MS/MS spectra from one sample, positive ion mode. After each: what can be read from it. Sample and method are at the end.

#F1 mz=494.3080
strong (>30%): 70.0650 [C4H8N+] 84.0808 [C5H10N+] 110.0714 [C5H8N3+] 235.1191 [C11H15N4O2+] 330.1916 [C17H24N5O2+ (loss of C6H16N2O3)]
medium (5-30%): 54.0137 65.0950 106.1318 183.1504 210.0074 304.1304 [C17H20O5+•]
Assignment: C23H40N7O5+; most likely C23H39N7O5 as [M+H]+. No structure assigned. Class: Polypeptides. Retention 12.6 min. Collision energy 50.
Possible structures for C23H39N7O5 [M+H]+ (probability): 8% CC(C)CC(NC(=O)C1CCCN1C(=O)C(N)Cc1cnc[nH]1)C(=O)NC(CCCCN)C(=O)O (in silico); 6% CCC(C)C(NC(=O)C1CCCN1C(=O)C(N)Cc1cnc[nH]1)C(=O)NC(CCCCN)C(=O)O (in silico); 86% other

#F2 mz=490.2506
strong (>30%): 84.0807 [C5H10N+] 129.1022 [C6H13N2O+]
medium (5-30%): 61.0712 70.0289 [C3H4NO+] 70.0654 [C4H8N+] 72.0809 [C4H10N+] 84.0443 [C4H6NO+] 130.0863 [C6H12NO2+] 217.0840 [C11H11N3O2+•] 226.2396
Assignment: Composition C20H36N5O9+; not identified further. Retention 12.6 min. Collision energy 50.

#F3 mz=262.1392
strong (>30%): 84.0807 [C5H10N+ (loss of C5H10N2O5)] 147.1132 [C6H15N2O2+ (loss of C4H5NO3)]
medium (5-30%): 70.0287 [C3H4NO+ (loss of C7H16N2O4)] 74.0236 [C2H4NO2+ (loss of C8H16N2O3)] 84.0447 [C4H6NO+ (loss of C6H14N2O4)] 130.0862 [C6H12NO2+ (loss of C4H8N2O3)] 199.1074 [C9H15N2O3+ (loss of CH5NO2)]
weak (<5%): 102.0556 [C4H8NO2+ (loss of C6H12N2O3)] 182.0817 [C9H12NO3+ (loss of CH8N2O2)]
Assignment: C10H20N3O5+; most likely C10H19N3O5 as [M+H]+. No structure assigned. Class: Carboxylic acids and derivatives. Retention 12.8 min. Collision energy 50.
Possible structures for C10H19N3O5 [M+H]+ (probability): 14% N6-beta-Aspartyllysine, NC(CCCCNC(=O)CC(N)C(=O)O)C(=O)O; 86% other

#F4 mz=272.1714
strong (>30%): 70.0650 [C4H8N+] 175.1188 [C6H15N4O2+ (loss of C5H7NO)]
medium (5-30%): 60.0555 116.0705 [C5H10NO2+ (loss of C6H12N4O)] 158.0923 [C6H12N3O2+ (loss of C5H10N2O)] 255.1451 [C11H19N4O3+ (loss of NH3)] 272.1715 [C11H22N5O3+ precursor]
weak (<5%): 72.0805 112.0868 [C5H10N3+ (loss of C6H12N2O3)] 115.0864 130.0973 [C5H12N3O+ (loss of C6H10N2O2)] 140.0815 [C6H10N3O+ (loss of C5H12N2O2)]
Assignment: C11H22N5O3+; most likely C11H21N5O3 as [M+H]+. No structure assigned. Retention 12.5 min. Collision energy 50.
Possible structures for C11H21N5O3 [M+H]+ (probability): 40% NC(N)=NCCCC(N)C(=O)N1CCCC1C(=O)O; 7% Prolylarginine, N=C(N)NCCCC(NC(=O)C1CCCN1)C(=O)O; 53% other

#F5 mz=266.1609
strong (>30%): 84.0807 [C5H10N+ (loss of C7H10N4O2)] 110.0712 [C5H8N3+ (loss of C7H12N2O2)]
medium (5-30%): 82.0524 83.0602 [C4H7N2+ (loss of C8H13N3O2)] 129.1021 [C6H13N2O+ (loss of C6H7N3O)] 176.1183 [C10H14N3+ (loss of C2H6N2O2)] 221.1394 249.1344 [C12H17N4O2+ (loss of NH3)] 266.1610 [C12H20N5O2+ precursor]
weak (<5%): 67.0540 81.0447 93.0447 95.0603 166.0610 231.1241 [C12H15N4O+ (loss of H2O + NH3)] 248.1499
Assignment: Composition C12H20N5O2+; not identified further. Retention 12.4 min. Collision energy 50.

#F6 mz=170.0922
strong (>30%): 96.0681 109.0761 [C6H9N2+ (loss of CH3NO2)] 170.0932 [C7H12N3O2+ precursor]
medium (5-30%): 44.9830 68.0494 [C4H6N+ (loss of C3H6N2O2)] 84.0446 97.0765 [C5H9N2+ (loss of C2H3NO2)] 126.1030 [C6H12N3+ (loss of CO2)]
Assignment: Level 2: 3-methylhistidine | C7H11N3O2 | [M+H]+ | Cn1cncc1CC(N)C(=O)O The spectrum does not separate it from 1-Methyl-L-histidine (Cn1cnc(CC(N)C(=O)O)c1). Compound class: Carboxylic acids and derivatives. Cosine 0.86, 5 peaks. Retention 12.3 min. Collision energy 50.

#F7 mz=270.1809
strong (>30%): 70.0650 [C4H8N+] 84.0807 [C5H10N+ (loss of C8H14N2O3)]
medium (5-30%): 58.0652 [C3H8N+] 96.0805 [C6H10N+ (loss of C7H14N2O3)] 110.0964 [C7H12N+ (loss of C6H12N2O3)] 112.1122 [C7H14N+ (loss of C6H10N2O3)] 130.0862 [C6H12NO2+ (loss of C7H12N2O)] 173.1284 [C8H17N2O2+ (loss of C5H7NO)] 270.1820 [C13H24N3O3+ precursor]
weak (<5%): 86.0961 98.0960 106.9491 110.0704 112.0758 124.0758 [C7H10NO+ (loss of C6H14N2O2)] 127.1226 [C7H15N2+ (loss of C6H9NO3)] 156.1019 225.1594 252.1697
Assignment: Ion formula probably C13H24N3O3+. Retention 12.7 min. Collision energy 50.

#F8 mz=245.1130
strong (>30%): 70.0650 [C4H8N+ (loss of C6H9NO5)] 71.0683 84.0806 [C5H10N+ (loss of C5H7NO5)] 86.0963 [C5H12N+ (loss of C5H5NO5)]
medium (5-30%): 69.0698 [C5H9+ (loss of C5H8N2O5)] 84.0443 [C4H6NO+ (loss of C6H11NO4)] 85.0838
weak (<5%): 56.0493 58.0649 70.0286 72.0806 74.0234 102.0544 129.1023 130.0501 130.0862 [C6H12NO2+ (loss of C4H5NO3)] 131.0899 147.1134 148.1164 158.0610 181.0993
Assignment: C10H17N2O5+; most likely C10H16N2O5 as [M+H]+. No structure assigned. Class: Carboxylic acids and derivatives. Retention 12.7 min. Collision energy 50.
Possible structures for C10H16N2O5 [M+H]+ (probability): 43% Prolylglutamic acid, O=C(O)CCC(NC(=O)C1CCCN1)C(=O)O; 57% other

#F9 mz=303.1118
strong (>30%): 110.0712 [C5H8N3+ (loss of C6H11NO4S)]
medium (5-30%): 82.0524 83.0604 [C4H7N2+] 221.1032 [C10H13N4O2+ (loss of CH6O2S)] 239.1146 [C10H15N4O3+ (loss of CH4OS)]
weak (<5%): 74.0238 93.0449 116.1367 156.0764 184.7979 253.8607
Assignment: C11H19N4O4S+; most likely C11H18N4O4S as [M+H]+. No structure assigned. Class: Carboxylic acids and derivatives. Retention 12.8 min. Collision energy 50.
Possible structures for C11H18N4O4S [M+H]+ (probability): 25% CS(=O)CCC(NC(=O)C(N)Cc1cnc[nH]1)C(=O)O; 75% other

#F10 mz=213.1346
strong (>30%): 70.0651 [C4H8N+ (loss of C5H9N3O2)] 110.0712 [C5H8N3+ (loss of C4H9NO2)]
medium (5-30%): 56.0493 [C3H6N+ (loss of C6H11N3O2)] 60.0557 69.0698 [C5H9+ (loss of C4H8N4O2)] 72.0806 [C4H10N+ (loss of C5H7N3O2)] 83.0602 [C4H7N2+ (loss of C5H10N2O2)] 84.0447 [C4H6NO+ (loss of C5H11N3O)] 86.0964 [C5H12N+ (loss of C4H5N3O2)] 93.0448 [C5H5N2+ (loss of C4H12N2O2)] 116.0709 [C5H10NO2+ (loss of C4H7N3)] 175.1188 [C6H15N4O2+ (loss of C3H2)]
weak (<5%): 139.1222 [C8H15N2+ (loss of CH2N2O2)] 156.1136 158.0938
Assignment: C9H17N4O2+; most likely C9H16N4O2 as [M+H]+. No structure assigned. Class: Carboxylic acids and derivatives. Retention 12.5 min. Collision energy 50.
Possible structures for C9H16N4O2 [M+H]+ (probability): 13% 3-aminopropyl (2S)-2-amino-3-(1H-imidazol-5-yl)propanoate, NCCCOC(=O)C(N)Cc1cnc[nH]1; 6% NC(Cc1cnc[nH]1)C(=O)NCCCO (in silico); 81% other

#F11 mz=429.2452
strong (>30%): 70.0651 [C4H8N+] 84.0807 [C5H10N+]
medium (5-30%): 127.0867 [C6H11N2O+] 129.1020 [C6H13N2O+] 141.1026 [C7H13N2O+] 155.0819 [C7H11N2O2+] 169.0975 [C8H13N2O2+] 172.8049 226.1548 [C11H20N3O2+] 244.1301 412.2128 429.2488 [C18H33N6O6+ precursor]
Assignment: C18H33N6O6+; most likely C18H32N6O6 as [M+H]+. No structure assigned. Class: Polypeptides. Retention 12.4 min. Collision energy 50.

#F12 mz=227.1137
strong (>30%): 110.0712 [C5H8N3+ (loss of C4H7NO3)]
medium (5-30%): 83.0603 [C4H7N2+ (loss of C5H8N2O3)] 93.0446 [C5H5N2+ (loss of C4H10N2O3)]
weak (<5%): 70.0651 181.1328 209.1032
Assignment: C9H15N4O3+; most likely C9H14N4O3 as [M+H]+. No structure assigned. Class: Carboxylic acids and derivatives. Retention 12.5 min. Collision energy 50.
Possible structures for C9H14N4O3 [M+H]+ (probability): 12% CC(NC(=O)C(N)Cc1cnc[nH]1)C(=O)O; 3% Alanylhistidine, CC(N)C(=O)NC(Cc1cnc[nH]1)C(=O)O; 85% other

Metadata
Source: Escherichia coli
Acquired on: Thermo Orbitrap Exploris 240
Material: culture supernatant
Treatment: untreated growth control
Strain: clinical isolate
Time: 0 h
Dataset: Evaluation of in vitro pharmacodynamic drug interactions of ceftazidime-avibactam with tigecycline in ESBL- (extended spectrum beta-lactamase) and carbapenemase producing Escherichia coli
